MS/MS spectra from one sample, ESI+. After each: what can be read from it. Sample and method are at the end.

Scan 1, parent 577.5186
tall [>40%]: 577.517 [C37H69O4+ precursor] 95.085 [C7H11+] 83.085 [C6H11+] 71.086 [C5H11+] 81.070 [C6H9+] 57.070 [C4H9+] 109.101 [C8H13+] 69.070 [C5H9+] 97.101 [C7H13+] 85.101 [C6H13+]. medium [10-40%]: 67.054 [C5H7+] 123.117 [C9H15+] 121.101 [C9H13+] 135.116 [C10H15+].
Assignment: The ion is C37H69O4+. Confidence 1.00. It comes off at 22.8 min. Collision energy 27.5.

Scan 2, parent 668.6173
tall [>40%]: 339.289 [C21H39O3+] 369.335 [C23H45O3+] 633.580 [C41H77O4+ (loss of H2O + NH3)]. medium [10-40%]: 341.304 [C21H41O3+] 367.320 [C23H43O3+] 95.085 [C7H11+] 57.070 [C4H9+] 71.086 [C5H11+] 109.101 [C8H13+] 83.085 [C6H11+] 97.101 [C7H13+] 81.070 [C6H9+] 85.101 [C6H13+] 69.070 [C5H9+].
Assignment: Lipid: DG 18:1_20:0 (C41H78O5, [M+NH4]+). It comes off at 22.8 min. Collision energy 27.5.

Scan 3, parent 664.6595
tall [>40%]: 264.268 [C18H34N+]. medium [10-40%]: 496.268 282.278 [C18H36NO+] 252.268 [C17H34N+]. short [<10%]: 552.331 495.265 278.283 440.207.
Assignment: Tentative: Cer 18:1;O2/25:0 (C43H85NO3, [M+H]+). Double-bond positions are not determined. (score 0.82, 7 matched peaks). It comes off at 22.8 min. Collision energy 27.5.

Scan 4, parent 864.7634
tall [>40%]: 95.085 [C7H11+] 577.518 [C37H69O4+] 109.101 [C8H13+] 573.488 575.506 591.494 81.070 [C6H9+] 261.221 [C18H29O+] 71.086 [C5H11+] 83.086 [C6H11+] 97.101 [C7H13+] 57.070 [C4H9+] 123.117 [C9H15+] 551.503 [C35H67O4+].
Assignment: The ion is C53H102NO7+. Confidence 0.96. It comes off at 22.9 min. Collision energy 27.5.

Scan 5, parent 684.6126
tall [>40%]: 411.346 [C25H47O4+] 467.408 [C29H55O4+] 439.377 [C27H51O4+] 57.070 [C4H9+] 71.086 [C5H11+] 95.085 [C7H11+]. medium [10-40%]: 81.070 [C6H9+] 109.101 [C8H13+] 85.101 [C6H13+] 183.174 [C12H23O+] 551.502 [C35H67O4+] 99.080 [C6H11O+] 83.085 [C6H11+] 495.440 [C31H59O4+].
Assignment: Lipid: TG 38:0 (C41H78O6, [M+NH4]+). It comes off at 22.9 min. Collision energy 27.5.

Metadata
Acquired on: Thermo Q Exactive Orbitrap
Run details: run type: pooled QC; method: positive mode; material: Heart; chromatography: Reversed phase; Imtakt Cadenza CD-C18 (150 x 2.1mm, 3um); sample source: Heart; treatment: High Fat Diet
Dataset: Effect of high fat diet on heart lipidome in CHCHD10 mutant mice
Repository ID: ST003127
